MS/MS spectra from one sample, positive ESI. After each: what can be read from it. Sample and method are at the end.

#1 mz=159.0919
strong (>30%): 159.092 [C10H11N2+ (precursor)] 132.081 [C9H10N+ loss of HCN]
medium (5-30%): 146.962 142.065 [C10H8N+ loss of NH3] 131.069 130.065 [C9H8N+ loss of CH3N] 128.951 55.935
weak (<5%): 153.956 135.945 117.057 115.055 [C9H7+ loss of CH4N2] 90.948 72.938
Assignment: Ion formula C10H11N2+; adduct and structure open. Retention time: 0.9 min.

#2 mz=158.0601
strong (>30%): 130.065 [C9H8N+ loss of CO]
medium (5-30%): 158.060 [C10H8NO+ (precursor)] 125.003 106.992 97.008
Assignment: Ion formula C10H8NO+; adduct and structure open. Possibly formed in the source. Retention time: 1.9 min.

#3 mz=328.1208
strong (>30%): 166.086 [C9H12NO2+ loss of C6H10O3S] 163.042 [C6H11O3S+ loss of C9H11NO2] 162.092 [C10H12NO+ loss of C5H10O4S] 136.076 [C8H10NO+ loss of C7H12O4S] 132.081 [C9H10N+ loss of C6H12O5S] 127.022 [C6H7OS+] 120.081 [C8H10N+] 107.049 [C7H7O+] 91.022 [C3H7OS+] 61.011 [C2H5S+]
medium (5-30%): 305.030 282.117 [C14H20NO3S+ loss of CH2O2] 244.097 [C14H14NO3+ loss of CH8O2S] 75.027 [C3H7S+]
Assignment: C15H22NO5S+; most likely C15H21NO5S as [M+H]+. No structure assigned. Retention time: 1.3 min.

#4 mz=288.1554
strong (>30%): 130.065 [C9H8N+ loss of C3H14N2O5] 60.045 [C2H6NO+]
medium (5-30%): 156.102 [C8H14NO2+ loss of C4H8N2O3] 105.066 [C3H9N2O2+ loss of C9H13NO3] 86.097 [C5H12N+] 70.066 [C4H8N+]
weak (<5%): 170.097 146.060 132.081 87.056 69.070
Assignment: Ion formula C12H22N3O5+; adduct and structure open. This ion alone may not settle the call. Retention time: 1.4 min.

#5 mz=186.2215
strong (>30%): 186.222 [C12H28N+ (precursor)] 71.086 [C5H11+ loss of C7H17N] 57.071 [C4H9+ loss of C8H19N]
medium (5-30%): 130.122 87.100 86.097 [C5H12N+ loss of C7H16] 85.102 [C6H13+ loss of C6H15N] 75.100 74.097 [C4H12N+ loss of C8H16] 56.966
weak (<5%): 149.035
Assignment: Ion formula C12H28N+; adduct and structure open. Retention time: 4.1 min.

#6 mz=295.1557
strong (>30%): 278.129 [C17H16N3O+ loss of NH3] 250.134 [C16H16N3+ loss of CH3NO] 120.081 [C8H10N+ loss of C9H9N3O]
medium (5-30%): 295.154 [C17H19N4O+ (precursor)]
weak (<5%): 222.127
Assignment: Formula only (level 4): C17H18N4O, [M+H]+. Retention time: 2.6 min.

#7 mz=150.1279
strong (>30%): 150.128 [C10H16N+ (precursor)] 105.070 [C8H9+ loss of C2H7N]
medium (5-30%): 140.951 135.104 [C9H13N+•] 132.102 131.930 122.096 [C8H12N+ loss of C2H4] 116.966 108.081 [C7H10N+ loss of C3H6] 95.073 94.066 [C6H8N+ loss of C4H8] 91.055 [C7H7+ loss of C3H9N] 90.904 67.936
Assignment: Ion formula C10H16N+; adduct and structure open. Retention time: 2.2 min.

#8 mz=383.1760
strong (>30%): 383.176 [C25H23N2O2+ (precursor)] 235.123 [C16H15N2+ loss of C9H8O2] 234.115 [C16H14N2+•]
medium (5-30%): 337.170 [C24H21N2+ loss of CH2O2] 280.143 247.123 [C17H15N2+ loss of C8H8O2] 245.108 [C17H13N2+ loss of C8H10O2] 221.878 219.104 [C16H13N+•] 107.050 [C7H7O+] 103.055 [C8H7+] 91.055 [C7H7+] 80.948 74.097 [C4H12N+]
Assignment: C25H23N2O2+; most likely C25H22N2O2 as [M+H]+. No structure assigned. Likely class: Carboxylic acids and derivatives. Retention time: 3.2 min.

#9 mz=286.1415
strong (>30%): 286.141 [C15H21NNaO3+ (precursor)]
medium (5-30%): 268.266 258.150 245.128 240.121 212.144 [C15H18N+ loss of H3NaO3] 188.068 [C9H11NNaO2+ loss of C6H10O] 173.059 156.081 [C11H10N+ loss of C4H11NaO3] 130.065 [C9H8N+ loss of C6H13NaO3] 120.081 [C8H10N+ loss of C7H11NaO3] 70.066 [C4H8N+]
Assignment: C15H21NNaO3+; most likely C15H21NO3 as [M+Na]+. No structure assigned. Retention time: 3.6 min.
Structure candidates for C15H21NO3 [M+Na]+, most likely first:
Phe-C6:0, CCCCCC(=O)NC(Cc1ccccc1)C(=O)O, p=0.21
2-(4-methylpentanoylamino)-3-phenylpropanoic acid, CC(C)CCC(=O)NC(Cc1ccccc1)C(=O)O, p=0.06
none of these, p=0.73

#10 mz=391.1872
strong (>30%): 136.076 [C8H10NO+] 116.071 [C5H10NO2+] 70.066 [C4H8N+]
medium (5-30%): 278.159 156.077 85.065 [C5H9O+] 74.097 [C4H12N+] 57.071 [C4H9+]
weak (<5%): 328.032 248.128 [C14H18NO3+ loss of C6H9NO3]
Assignment: C20H27N2O6+; most likely C20H26N2O6 as [M+H]+. No structure assigned. Retention time: 3.1 min.
Structure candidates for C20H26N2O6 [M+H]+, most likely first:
CC(C)CC(=O)C(=O)NC(Cc1ccc(O)cc1)C(=O)N1CCCC1C(=O)O (in silico), p=0.14
CCC(C)C(=O)C(=O)NC(Cc1ccc(O)cc1)C(=O)N1CCCC1C(=O)O (in silico), p=0.07
none of these, p=0.79

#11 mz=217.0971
strong (>30%): 217.100 [C12H13N2O2+ (precursor)] 172.112 163.050 [C8H7N2O2+ loss of C4H6] 155.070 146.024 120.081 [C8H10N+ loss of C4H3NO2] 111.044 [C6H7O2+ loss of C6H6N2] 70.066 [C4H8N+ loss of C8H5NO2]
medium (5-30%): 193.061 175.050 [C9H7N2O2+ loss of C3H6] 173.081 101.060 [C5H9O2+ loss of C7H4N2] 83.050 [C5H7O+ loss of C7H6N2O] 55.055 [C4H7+ loss of C8H6N2O2]
Assignment: Ion formula C12H13N2O2+; adduct and structure open. This ion alone may not settle the call. Retention time: 1.9 min.

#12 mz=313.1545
strong (>30%): 170.096 [C12H12N+ loss of C6H9NO3]
medium (5-30%): 313.155 [C18H21N2O3+ (precursor)] 267.149 168.081 [C12H10N+ loss of C6H11NO3] 144.045 [C9H6NO+ loss of C9H15NO2] 91.055 [C7H7+]
weak (<5%): 303.339 285.101 116.071 [C5H10NO2+ loss of C13H11NO] 70.066
Assignment: C18H21N2O3+; most likely C18H20N2O3 as [M+H]+. No structure assigned. Retention time: 3.7 min.

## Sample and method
Source: Bacillus subtilis
Study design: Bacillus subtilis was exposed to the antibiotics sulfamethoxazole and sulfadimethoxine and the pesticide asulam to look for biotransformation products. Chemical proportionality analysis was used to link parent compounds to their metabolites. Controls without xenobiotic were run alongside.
Treatment: sulfadimethoxine
Project: ChemProp2-Xenobiotic Metabolism
Keywords: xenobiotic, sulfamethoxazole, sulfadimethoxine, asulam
